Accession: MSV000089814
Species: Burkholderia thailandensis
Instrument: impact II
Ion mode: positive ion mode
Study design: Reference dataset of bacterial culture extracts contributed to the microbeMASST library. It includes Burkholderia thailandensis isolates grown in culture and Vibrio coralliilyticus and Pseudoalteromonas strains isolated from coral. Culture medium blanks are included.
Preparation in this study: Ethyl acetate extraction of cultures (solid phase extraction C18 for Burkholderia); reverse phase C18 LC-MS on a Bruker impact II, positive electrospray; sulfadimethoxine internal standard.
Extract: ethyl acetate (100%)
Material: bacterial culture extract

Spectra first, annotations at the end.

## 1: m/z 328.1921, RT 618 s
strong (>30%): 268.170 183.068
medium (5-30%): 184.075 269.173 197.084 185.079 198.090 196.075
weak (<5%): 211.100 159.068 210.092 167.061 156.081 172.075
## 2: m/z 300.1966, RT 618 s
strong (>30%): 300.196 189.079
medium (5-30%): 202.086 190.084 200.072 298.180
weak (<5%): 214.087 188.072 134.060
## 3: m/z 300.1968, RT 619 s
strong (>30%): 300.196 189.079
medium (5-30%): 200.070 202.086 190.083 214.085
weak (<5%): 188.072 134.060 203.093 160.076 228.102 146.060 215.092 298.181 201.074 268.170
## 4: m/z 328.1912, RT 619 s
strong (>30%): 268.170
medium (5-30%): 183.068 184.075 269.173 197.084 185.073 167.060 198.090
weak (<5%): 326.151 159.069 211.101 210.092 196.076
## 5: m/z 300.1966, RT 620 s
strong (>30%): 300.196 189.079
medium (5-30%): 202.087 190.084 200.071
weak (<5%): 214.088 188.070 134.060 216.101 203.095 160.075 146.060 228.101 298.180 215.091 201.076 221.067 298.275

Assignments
1 (328.1921): Ion formula C20H26NO3+; adduct and structure open. Class: Quinolines and derivatives. Estimated probability 0.99.
Peak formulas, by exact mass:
183.068 = C12H9NO+•
184.075 = C12H10NO+
196.075 = C13H10NO+
197.084 = C13H11NO+•
198.090 = C13H12NO+
268.170 = C18H22NO+
2 (300.1966): Likely formula C19H25NO2 ([M+H]+, ion C19H26NO2+). Class: Quinolines and derivatives. Estimated probability 0.97.
Structure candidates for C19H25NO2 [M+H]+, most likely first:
1-hydroxy-3-methyl-2-[(E)-non-2-enyl]quinolin-4-one, CCCCCCC=CCc1c(C)c(=O)c2ccccc2n1O: 19%
CCCCCCC=CCc1[nH]c2cccc(O)c2c(=O)c1C (in silico): 3%
none of these: 78%
Peak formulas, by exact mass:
134.060 = C8H8NO+
188.072 = C11H10NO2+
189.079 = C11H11NO2+•
200.072 = C12H10NO2+
202.086 = C12H12NO2+
214.087 = C13H12NO2+
300.196 = C19H26NO2+ (precursor)
3 (300.1968): Likely formula C19H25NO2 ([M+H]+, ion C19H26NO2+). Class: Quinolines and derivatives. Estimated probability 0.99.
Structure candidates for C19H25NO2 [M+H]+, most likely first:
1-hydroxy-3-methyl-2-[(E)-non-2-enyl]quinolin-4-one, CCCCCCC=CCc1c(C)c(=O)c2ccccc2n1O: 30%
CCCCCCC=CCc1[nH]c2cccc(O)c2c(=O)c1C (in silico): 6%
none of these: 64%
Peak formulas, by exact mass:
134.060 = C8H8NO+
160.076 = C10H10NO+
188.072 = C11H10NO2+
189.079 = C11H11NO2+•
200.070 = C12H10NO2+
202.086 = C12H12NO2+
214.085 = C13H12NO2+
228.102 = C14H14NO2+
300.196 = C19H26NO2+ (precursor)
4 (328.1912): Ion formula C20H26NO3+; adduct and structure open. Class: Quinolines and derivatives. Estimated probability 0.99.
Peak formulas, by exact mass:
183.068 = C12H9NO+•
184.075 = C12H10NO+
197.084 = C13H11NO+•
268.170 = C18H22NO+
5 (300.1966): Likely formula C19H25NO2 ([M+H]+, ion C19H26NO2+). Class: Quinolines and derivatives.
Structure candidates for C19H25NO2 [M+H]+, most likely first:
1-hydroxy-3-methyl-2-[(E)-non-2-enyl]quinolin-4-one, CCCCCCC=CCc1c(C)c(=O)c2ccccc2n1O: 30%
CCCCCCC=CCc1[nH]c2cccc(O)c2c(=O)c1C (in silico): 6%
none of these: 64%
Peak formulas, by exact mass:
134.060 = C8H8NO+
160.075 = C10H10NO+
188.070 = C11H10NO2+
189.079 = C11H11NO2+•
200.071 = C12H10NO2+
202.087 = C12H12NO2+
216.101 = C13H14NO2+
300.196 = C19H26NO2+ (precursor)
